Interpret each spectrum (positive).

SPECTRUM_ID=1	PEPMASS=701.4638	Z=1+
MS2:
1) (125.096, 100) <C8H13O+>
2) (149.096, 67) <C10H13O+>
3) (107.086, 59) <C8H11+>
4) (435.310, 58) <C26H43O5+>
5) (123.081, 21) <C8H11O+>
6) (109.102, 16) <C8H13+>
7) (247.169, 14) <C16H23O2+>
8) (95.086, 13) <C7H11+>
9) (293.211, 12) <C18H29O3+>
10) (121.101, 12) <C9H13+>
11) (126.100, 11)
12) (150.099, 11)
13) (81.070, 11) <C6H9+>
14) (109.065, 10) <C7H9O+>
15) (265.180, 10) <C16H25O3+>
16) (133.101, 10) <C10H13+>
17) (167.107, 10) <C10H15O2+>
18) (135.081, 10) <C9H11O+>
19) (93.070, 9) <C7H9+>
20) (83.086, 9) <C6H11+>
21) (105.070, 9) <C8H9+>
22) (163.112, 8) <C11H15O+>
23) (137.096, 8) <C9H13O+>
24) (417.300, 8) <C26H41O4+>
25) (119.086, 8) <C9H11+>
26) (108.089, 8)
27) (165.127, 7) <C11H17O+>
28) (111.081, 7) <C7H11O+>
29) (159.117, 6) <C12H15+>
30) (79.055, 6) <C6H7+>
31) (91.055, 6) <C7H7+>
32) (275.200, 6) <C18H27O2+>
33) (684.455, 5)
34) (135.117, 5) <C10H15+>
35) (649.430, 5)
36) (83.050, 5) <C5H7O+>
Interpretation: Composition C41H65O9+; not identified further. Confidence 0.94. tR 770 s.

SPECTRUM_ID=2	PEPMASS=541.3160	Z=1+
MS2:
1) (177.091, 100) <C11H13O2+>
2) (121.101, 83) <C9H13+>
3) (93.070, 56) <C7H9+>
4) (153.127, 54) <C10H17O+>
5) (149.096, 52) <C10H13O+>
6) (131.086, 41) <C10H11+>
7) (107.086, 40) <C8H11+>
8) (105.070, 32) <C8H9+>
9) (159.081, 24) <C11H11O+>
10) (95.086, 23) <C7H11+>
11) (91.055, 22) <C7H7+>
12) (79.055, 21) <C6H7+>
13) (121.065, 15) <C8H9O+>
14) (123.081, 13) <C8H11O+>
15) (81.071, 12) <C6H9+>
16) (195.102, 11) <C11H15O3+>
17) (107.050, 10) <C7H7O+>
18) (125.096, 9) <C8H13O+>
19) (109.065, 8) <C7H9O+>
20) (135.081, 8) <C9H11O+>
21) (133.065, 8) <C9H9O+>
22) (119.086, 8) <C9H11+>
23) (133.101, 8) <C10H13+>
24) (95.050, 8) <C6H7O+>
25) (97.065, 7) <C6H9O+>
26) (329.211, 6) <C21H29O3+>
27) (159.117, 5) <C12H15+>
28) (151.076, 5) <C9H11O2+>
29) (129.070, 4) <C10H9+>
30) (137.060, 4) <C8H9O2+>
31) (147.081, 4) <C10H11O+>
32) (111.081, 4)
33) (125.060, 4)
34) (135.117, 4)
35) (523.307, 3)
36) (81.034, 3)
Interpretation: Tentative composition C32H45O7+. Confidence 0.86. tR 778 s.

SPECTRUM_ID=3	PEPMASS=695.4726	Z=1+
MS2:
1) (129.091, 100) <C7H13O2+>
2) (107.086, 99) <C8H11+>
3) (125.096, 96) <C8H13O+>
4) (95.086, 87) <C7H11+>
5) (123.117, 81) <C9H15+>
6) (133.101, 79) <C10H13+>
7) (169.122, 79) <C10H17O2+>
8) (109.101, 69) <C8H13+>
9) (81.070, 66) <C6H9+>
10) (121.101, 61) <C9H13+>
11) (151.112, 57) <C10H15O+>
12) (123.081, 56) <C8H11O+>
13) (93.070, 50) <C7H9+>
14) (119.086, 49) <C9H11+>
15) (159.117, 48) <C12H15+>
16) (137.096, 47) <C9H13O+>
17) (135.080, 46) <C9H11O+>
18) (105.070, 42) <C8H9+>
19) (85.065, 40) <C5H9O+>
20) (177.127, 36) <C12H17O+>
21) (71.050, 32) <C4H7O+>
22) (153.091, 30) <C9H13O2+>
23) (111.081, 29) <C7H11O+>
24) (677.462, 29) <C39H65O9+ (H2O lost)>
25) (109.065, 29) <C7H9O+>
26) (135.117, 26) <C10H15+>
27) (83.086, 25) <C6H11+>
28) (139.112, 24) <C9H15O+>
29) (267.196, 24) <C16H27O3+>
30) (161.132, 23) <C12H17+>
31) (181.122, 21) <C11H17O2+>
32) (149.096, 21) <C10H13O+>
33) (147.117, 21) <C11H15+>
34) (145.101, 21) <C11H13+>
35) (173.133, 19) <C13H17+>
36) (163.112, 19) <C11H15O+>
Interpretation: Tentative composition C39H67O10+. Confidence 0.79. tR 779 s.
Chance of each structure for C39H66O10 [M+H]+: CC1CC(C)C(O)(CO)OC1C1CC(C)C(C2(C)CCC(C3(C)CC(C)C4(OC(CC5CCC(C)C(C(C)C(=O)O)O5)CCC4C)O3)O2)O1: 4%; COC1CC(CC2CCC(C)C(C(C)C(=O)O)O2)OC2(OC(C)(C3CCC(C)(C4OC(C5OC(O)C(C)CC5C)CC4C)O3)CC2C)C1C: 4%; CC(=CC(C)C(=O)O)CCC(O)CC1CC(O)C(C)C2(O1)OC(C)(C1CCC(C)(C3OC(C4OC(CO)C(C)CC4C)CC3C)O1)CC2C: 4%; none of these: 88%

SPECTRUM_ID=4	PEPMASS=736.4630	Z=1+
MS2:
1) (149.096, 100) <C10H13O+>
2) (107.086, 86) <C8H11+>
3) (125.096, 84) <C8H13O+>
4) (123.081, 66) <C8H11O+>
5) (153.091, 57) <C9H13O2+>
6) (95.086, 35) <C7H11+>
7) (736.463, 34) <precursor>
8) (135.080, 33) <C9H11O+>
9) (121.101, 28) <C9H13+>
10) (119.086, 26) <C9H11+>
11) (109.065, 24) <C7H9O+>
12) (177.127, 23) <C12H17O+>
13) (109.102, 23) <C8H13+>
14) (93.070, 23) <C7H9+>
15) (133.101, 22) <C10H13+>
16) (159.117, 21) <C12H15+>
17) (247.169, 21) <C16H23O2+>
18) (81.070, 21) <C6H9+>
19) (137.096, 20) <C9H13O+>
20) (718.452, 20) <C40H64NO10+ (H2O lost)>
21) (265.179, 17) <C16H25O3+>
22) (105.070, 17) <C8H9+>
23) (522.343, 16) <C29H48NO7+>
24) (167.107, 16) <C10H15O2+>
25) (111.081, 16) <C7H11O+>
26) (161.132, 16) <C12H17+>
27) (97.065, 15) <C6H9O+>
28) (171.102, 15) <C9H15O3+>
29) (147.117, 13) <C11H15+>
30) (163.112, 12) <C11H15O+>
31) (326.196, 11) <C17H28NO5+>
32) (141.091, 11) <C8H13O2+>
33) (331.227, 11) <C21H31O3+>
34) (135.117, 11) <C10H15+>
35) (129.091, 11) <C7H13O2+>
36) (151.112, 10) <C10H15O+>
Interpretation: Tentative composition C40H66NO11+. Confidence 0.79. tR 782 s.

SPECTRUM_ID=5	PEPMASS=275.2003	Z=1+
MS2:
1) (193.159, 100) <C13H21O+ (C5H6O lost)>
2) (109.065, 66) <C7H9O+ (C11H18O lost)>
3) (275.201, 62) <precursor>
4) (163.112, 48) <C11H15O+ (C7H12O lost)>
5) (123.081, 38) <C8H11O+ (C10H16O lost)>
6) (109.102, 37) <C8H13+ (C10H14O2 lost)>
7) (95.086, 34) <C7H11+ (C11H16O2 lost)>
8) (107.086, 24) <C8H11+ (C10H16O2 lost)>
9) (135.081, 23) <C9H11O+ (C9H16O lost)>
10) (133.101, 23) <C10H13+ (C8H14O2 lost)>
11) (149.096, 19) <C10H13O+ (C8H14O lost)>
12) (121.101, 19) <C9H13+ (C9H14O2 lost)>
13) (81.070, 19) <C6H9+ (C12H18O2 lost)>
14) (137.096, 18) <C9H13O+ (C9H14O lost)>
15) (135.117, 18) <C10H15+ (C8H12O2 lost)>
16) (257.190, 17) <C18H25O+ (H2O lost)>
17) (111.081, 16) <C7H11O+ (C11H16O lost)>
18) (119.086, 16) <C9H11+ (C9H16O2 lost)>
19) (165.128, 16) <C11H17O+ (C7H10O lost)>
20) (93.070, 14) <C7H9+ (C11H18O2 lost)>
21) (151.112, 14) <C10H15O+ (C8H12O lost)>
22) (175.148, 12) <C13H19+ (C5H8O2 lost)>
23) (125.096, 12) <C8H13O+ (C10H14O lost)>
24) (123.117, 12) <C9H15+ (C9H12O2 lost)>
25) (151.148, 11) <C11H19+ (C7H8O2 lost)>
26) (147.117, 9) <C11H15+ (C7H12O2 lost)>
27) (105.070, 9) <C8H9+ (C10H18O2 lost)>
28) (189.128, 8) <C13H17O+ (C5H10O lost)>
29) (95.050, 7) <C6H7O+ (C12H20O lost)>
30) (159.117, 7) <C12H15+ (C6H12O2 lost)>
31) (139.112, 6) <C9H15O+ (C9H12O lost)>
32) (79.055, 6) <C6H7+ (C12H20O2 lost)>
33) (171.117, 6) <C13H15+ (C5H12O2 lost)>
34) (173.133, 5) <C13H17+ (C5H10O2 lost)>
35) (145.101, 5) <C11H13+ (C7H14O2 lost)>
36) (149.133, 5) <C11H17+ (C7H10O2 lost)>
Interpretation: Ion C18H27O2+, likely [M+H]+ of C18H26O2; structure open. Confidence 0.72. tR 793 s.

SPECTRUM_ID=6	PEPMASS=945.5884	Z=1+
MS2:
1) (138.055, 100) <C7H8NO2+>
2) (204.087, 48) <C8H14NO5+>
3) (126.055, 35) <C6H8NO2+>
4) (149.096, 30) <C10H13O+>
5) (125.096, 30) <C8H13O+>
6) (168.065, 27) <C8H10NO3+>
7) (186.076, 23) <C8H12NO4+>
8) (107.086, 23) <C8H11+>
9) (144.065, 20) <C6H10NO3+>
10) (657.436, 17)
11) (153.091, 14) <C9H13O2+>
12) (123.081, 13) <C8H11O+>
13) (84.045, 12) <C4H6NO+>
14) (135.080, 7) <C9H11O+>
15) (109.101, 7) <C8H13+>
16) (639.425, 6)
17) (96.045, 6) <C5H6NO+>
18) (109.065, 5) <C7H9O+>
19) (171.101, 5) <C9H15O3+>
20) (121.101, 5) <C9H13+>
21) (98.060, 5) <C5H8NO+>
22) (95.086, 5) <C7H11+>
23) (860.516, 5) <C47H74NO13+ (CH11NO3 lost)>
24) (461.326, 5) <C28H45O5+>
25) (449.290, 4) <C26H41O6+>
26) (167.107, 4) <C10H15O2+>
27) (247.169, 4) <C16H23O2+>
28) (133.101, 4) <C10H13+>
29) (137.096, 4)
30) (93.070, 4)
31) (81.070, 4)
32) (675.446, 4)
33) (159.117, 3)
34) (331.227, 3)
35) (265.180, 3)
36) (163.112, 3)
Interpretation: Ion C48H85N2O16+, likely [M+NH4]+ of C48H81NO16; structure open. Class: Organooxygen compounds. Confidence 0.98. tR 812 s.

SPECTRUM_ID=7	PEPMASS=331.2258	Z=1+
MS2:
1) (149.096, 100) <C10H13O+ (C11H18O2 lost)>
2) (331.227, 47) <precursor>
3) (135.117, 43) <C10H15+ (C11H16O3 lost)>
4) (107.086, 35) <C8H11+>
5) (125.096, 34) <C8H13O+>
6) (119.086, 27) <C9H11+>
7) (161.133, 24) <C12H17+ (C9H14O3 lost)>
8) (95.086, 18) <C7H11+>
9) (133.101, 17) <C10H13+ (C11H18O3 lost)>
10) (247.169, 17)
11) (207.138, 17)
12) (137.096, 17) <C9H13O+ (C12H18O2 lost)>
13) (123.081, 16) <C8H11O+>
14) (109.102, 14) <C8H13+>
15) (313.216, 12) <C21H29O2+ (H2O lost)>
16) (111.081, 12) <C7H11O+>
17) (121.101, 12) <C9H13+>
18) (179.143, 10) <C12H19O+ (C9H12O2 lost)>
19) (81.071, 10) <C6H9+>
20) (93.070, 9) <C7H9+>
21) (105.070, 9) <C8H9+>
22) (147.117, 9) <C11H15+ (C10H16O3 lost)>
23) (135.081, 9) <C9H11O+ (C12H20O2 lost)>
24) (177.127, 8) <C12H17O+ (C9H14O2 lost)>
25) (109.065, 8) <C7H9O+>
26) (159.117, 8) <C12H15+ (C9H16O3 lost)>
27) (163.112, 7) <C11H15O+ (C10H16O2 lost)>
28) (161.096, 6) <C11H13O+ (C10H18O2 lost)>
29) (165.091, 6) <C10H13O2+ (C11H18O lost)>
30) (131.086, 5) <C10H11+>
31) (79.055, 4) <C6H7+>
32) (149.132, 4)
33) (91.055, 4) <C7H7+>
34) (175.148, 4)
35) (173.133, 4) <C13H17+ (C8H14O3 lost)>
36) (97.065, 4) <C6H9O+>
Interpretation: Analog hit: FA 18:4;O | [M+H-H2O]+ | delta +56.0262 | +C3H4O. That gives C21H31O3+. Treat the relationship as a lead only. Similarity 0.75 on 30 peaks. tR 816 s.

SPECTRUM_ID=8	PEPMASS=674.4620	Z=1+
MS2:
1) (170.117, 100) <C9H16NO2+>
2) (125.096, 59) <C8H13O+>
3) (107.086, 56) <C8H11+>
4) (149.096, 50) <C10H13O+>
5) (153.091, 34) <C9H13O2+>
6) (123.081, 29) <C8H11O+>
7) (214.144, 21) <C11H20NO3+>
8) (656.452, 17) <C39H62NO7+ (H2O lost)>
9) (109.101, 16) <C8H13+>
10) (135.080, 16) <C9H11O+>
11) (461.326, 14) <C28H45O5+>
12) (167.107, 13) <C10H15O2+>
13) (152.107, 13) <C9H14NO+>
14) (265.179, 12) <C16H25O3+>
15) (93.070, 12) <C7H9+>
16) (95.086, 11) <C7H11+>
17) (141.091, 11) <C8H13O2+>
18) (121.101, 11) <C9H13+>
19) (133.101, 10) <C10H13+>
20) (247.169, 10) <C16H23O2+>
21) (109.065, 10) <C7H9O+>
22) (81.070, 9) <C6H9+>
23) (638.442, 9) <C39H60NO6+ (2 H2O lost)>
24) (97.065, 9) <C6H9O+>
25) (620.431, 8) <C39H58NO5+ (3 H2O lost)>
26) (119.086, 7) <C9H11+>
27) (331.227, 7) <C21H31O3+>
28) (124.112, 6) <C8H14N+>
29) (207.138, 6) <C13H19O2+>
30) (111.081, 6) <C7H11O+>
31) (105.070, 6) <C8H9+>
32) (443.315, 5) <C28H43O4+>
33) (159.117, 5) <C12H15+>
34) (137.096, 5) <C9H13O+>
35) (197.117, 5) <C11H17O3+>
36) (163.111, 5) <C11H15O+>
Interpretation: Tentative composition C39H64NO8+. Confidence 0.90. tR 847 s.
Chance of each structure: C=CC=CCCC1OC2CCC3(C)OC4C(O)CC5(C)OC(CCC=C(C)C(C)=CC=O)C(C)CC5OC4CC3OC2CCC1(C)O as [M+NH4]+: 30%; CC=CC(O)C(C)C=CC(=O)NC(C)C(O)C(C)C1OC(=O)C(OC)=CC(C)=CC(C)C(O)C(CC)CC(C)CC(C)=CC=CC1OC as [M+H]+: 7%; C=CC=CCCC1CC(C)(O)CC2OC3CC4OC5CC(C)C(CCC=C(C)C(C)=CC=O)OC5(C)CC(O)C4OC3(C)CCC2O1 as [M+NH4]+: 4%; none of these: 59%

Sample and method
Species: Streptomyces sp. 11-1-2
Instrument: Q Exactive
Time: 14 days
Material: agar culture ethyl acetate extract
Strain: 11-1-2
Genotype: wild type
Medium: yeast extract-malt extract-starch agar
Study: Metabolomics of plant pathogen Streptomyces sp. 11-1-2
